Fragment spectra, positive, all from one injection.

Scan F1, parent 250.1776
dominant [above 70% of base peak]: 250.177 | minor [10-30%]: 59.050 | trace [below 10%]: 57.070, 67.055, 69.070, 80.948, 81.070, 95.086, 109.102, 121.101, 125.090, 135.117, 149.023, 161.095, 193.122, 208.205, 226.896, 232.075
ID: Ion formula C13H25NNaO2+; adduct and structure open. This ion alone may not settle the call. It comes off at 481 s.
Peaks: 57.070: C4H9+; 59.050: C3H7O+; 67.055: C5H7+; 69.070: C5H9+; 81.070: C6H9+; 95.086: C7H11+; 109.102: C8H13+; 121.101: C9H13+; 135.117: C10H15+; 250.177: precursor

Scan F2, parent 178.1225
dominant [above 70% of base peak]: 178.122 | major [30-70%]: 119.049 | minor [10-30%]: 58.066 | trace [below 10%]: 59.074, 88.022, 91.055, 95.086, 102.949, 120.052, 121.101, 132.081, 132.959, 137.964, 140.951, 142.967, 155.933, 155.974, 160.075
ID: Ion formula C11H16NO+; adduct and structure open. It comes off at 483 s.
Peaks: 58.066: C3H8N+; 91.055: C7H7+; 119.049: C8H7O+; 178.122: precursor
Candidates for C11H16NO [M]+, with the chance of each: trimethyl(phenacyl)azanium, C[N+](C)(C)CC(=O)c1ccccc1: 23%; (3-formylphenyl)methyl-trimethylazanium, C[N+](C)(C)Cc1cccc(C=O)c1: 18%; (2-formylphenyl)methyl-trimethylazanium, C[N+](C)(C)Cc1ccccc1C=O: 17%; (4-formylphenyl)methyl-trimethylazanium, C[N+](C)(C)Cc1ccc(C=O)cc1: 4%; none of these: 38%

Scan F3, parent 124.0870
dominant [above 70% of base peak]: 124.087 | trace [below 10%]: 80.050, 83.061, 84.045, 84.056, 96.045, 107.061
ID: Ion formula C6H10N3+; adduct and structure open. It comes off at 483 s.
Peaks: 80.050: C5H6N+; 83.061: C4H7N2+; 84.056: C3H6N3+; 107.061: C6H7N2+; 124.087: precursor

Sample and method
Mass spectrometer: Q Exactive
Run type: standard
Method: C18 positive ESI Q Exactive Plus
Dataset: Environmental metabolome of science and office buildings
Tags: built environment
